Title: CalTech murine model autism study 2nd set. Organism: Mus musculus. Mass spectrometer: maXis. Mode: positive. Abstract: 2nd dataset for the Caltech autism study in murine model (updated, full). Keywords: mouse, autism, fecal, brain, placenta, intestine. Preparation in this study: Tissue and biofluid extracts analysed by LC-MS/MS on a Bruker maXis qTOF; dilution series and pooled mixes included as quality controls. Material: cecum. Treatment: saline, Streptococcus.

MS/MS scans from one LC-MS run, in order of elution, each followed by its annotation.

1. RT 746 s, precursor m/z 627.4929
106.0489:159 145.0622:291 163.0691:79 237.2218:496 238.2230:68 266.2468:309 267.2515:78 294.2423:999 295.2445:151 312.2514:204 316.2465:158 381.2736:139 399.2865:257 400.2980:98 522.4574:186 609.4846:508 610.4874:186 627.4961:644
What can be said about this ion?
Likely formula C35H66N2O7 ([M+H]+, ion C35H67N2O7+). Class: Carboxylic acids and derivatives.
Peaks:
- 627.4961: C35H67N2O7+ (precursor)
- 609.4846: C35H65N2O6+ (loss of H2O)
- 399.2865: C21H39N2O5+
- 381.2736: C21H37N2O4+
- 316.2465: C17H34NO4+
- 312.2514: C18H34NO3+
- 294.2423: C18H32NO2+
- 266.2468: C17H32NO+
- 237.2218: C16H29O+
- 145.0622: C5H9N2O3+
- 106.0489: C3H8NO3+
Candidates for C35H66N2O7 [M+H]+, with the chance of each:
- NAGlySer 14:0/16:0, CCCCCCCCCCCCCC(=O)OC(CCCCCCCC)CCCCCCC(=O)NCC(=O)NC(CO)C(=O)O, p=8%
- CCCCCCCCCCCCCC(=O)OC(CCCCCCCCCCCCC)CC(=O)NCC(=O)NC(CO)C(=O)O (in silico), p=4%
- CC(C)CCCCCCCCCCC(=O)OC(CCCCCCCCCCC(C)C)CC(=O)NCC(=O)NC(CO)C(=O)O (in silico), p=4%
- something else, p=84%

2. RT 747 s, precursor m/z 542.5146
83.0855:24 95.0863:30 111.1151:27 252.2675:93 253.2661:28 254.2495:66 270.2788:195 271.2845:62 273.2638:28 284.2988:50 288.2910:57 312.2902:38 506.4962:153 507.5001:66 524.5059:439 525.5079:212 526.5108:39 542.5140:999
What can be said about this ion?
Likely formula C33H67NO4 ([M+H]+, ion C33H68NO4+). Class: Sphingolipids.
Peaks:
- 542.5140: C33H68NO4+ (precursor)
- 524.5059: C33H66NO3+ (loss of H2O)
- 506.4962: C33H64NO2+ (loss of 2 H2O)
- 312.2902: C19H38NO2+
- 288.2910: C17H38NO2+
- 270.2788: C17H36NO+
- 254.2495: C16H32NO+
- 252.2675: C17H34N+
- 95.0863: C7H11+
- 83.0855: C6H11+

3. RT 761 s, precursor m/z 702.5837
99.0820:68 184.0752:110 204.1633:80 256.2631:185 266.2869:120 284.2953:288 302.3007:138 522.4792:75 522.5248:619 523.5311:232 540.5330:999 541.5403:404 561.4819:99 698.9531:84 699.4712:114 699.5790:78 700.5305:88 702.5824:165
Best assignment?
Likely formula C40H79NO8 ([M+H]+, ion C40H80NO8+). Class: Sphingolipids.
Peaks:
- 702.5824: C40H80NO8+ (precursor)
- 540.5330: C34H70NO3+
- 522.5248: C34H68NO2+
- 284.2953: C18H38NO+
- 256.2631: C16H34NO+
- 184.0752: C12H10NO+

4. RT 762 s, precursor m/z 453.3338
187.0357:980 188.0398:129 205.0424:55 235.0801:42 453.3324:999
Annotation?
Unassigned.

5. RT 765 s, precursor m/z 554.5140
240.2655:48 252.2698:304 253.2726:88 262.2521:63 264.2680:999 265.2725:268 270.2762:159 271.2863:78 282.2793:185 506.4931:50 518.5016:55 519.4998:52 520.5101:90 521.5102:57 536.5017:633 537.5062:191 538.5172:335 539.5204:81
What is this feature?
Likely formula C34H67NO4 ([M+H]+, ion C34H68NO4+). Class: Organooxygen compounds.
Peaks:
- 536.5017: C34H66NO3+ (loss of H2O)
- 506.4931: C33H64NO2+ (loss of CH4O2)
- 282.2793: C18H36NO+
- 264.2680: C18H34N+
- 262.2521: C18H32N+
- 252.2698: C17H34N+

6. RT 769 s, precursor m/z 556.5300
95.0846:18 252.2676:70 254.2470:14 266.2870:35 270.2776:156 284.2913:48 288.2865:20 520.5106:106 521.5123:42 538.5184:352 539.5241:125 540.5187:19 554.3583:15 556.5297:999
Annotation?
Likely formula C34H69NO4 ([M+H]+, ion C34H70NO4+). Class: Sphingolipids.
Peaks:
- 556.5297: C34H70NO4+ (precursor)
- 538.5184: C34H68NO3+ (loss of H2O)
- 520.5106: C34H66NO2+ (loss of 2 H2O)
- 270.2776: C17H36NO+
- 254.2470: C16H32NO+
- 252.2676: C17H34N+
- 95.0846: C7H11+

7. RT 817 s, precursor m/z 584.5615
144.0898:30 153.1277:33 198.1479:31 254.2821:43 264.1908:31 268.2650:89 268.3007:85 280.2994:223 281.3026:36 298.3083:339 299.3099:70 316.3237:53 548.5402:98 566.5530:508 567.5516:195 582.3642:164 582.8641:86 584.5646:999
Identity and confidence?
Likely formula C36H73NO4 ([M+H]+, ion C36H74NO4+). Class: Sphingolipids.
Peaks:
- 584.5646: C36H74NO4+ (precursor)
- 566.5530: C36H72NO3+ (loss of H2O)
- 548.5402: C36H70NO2+ (loss of 2 H2O)
- 316.3237: C19H42NO2+
- 280.2994: C19H38N+
- 268.3007: C18H38N+
- 268.2650: C17H34NO+
- 198.1479: C11H20NO2+
- 153.1277: C10H17O+
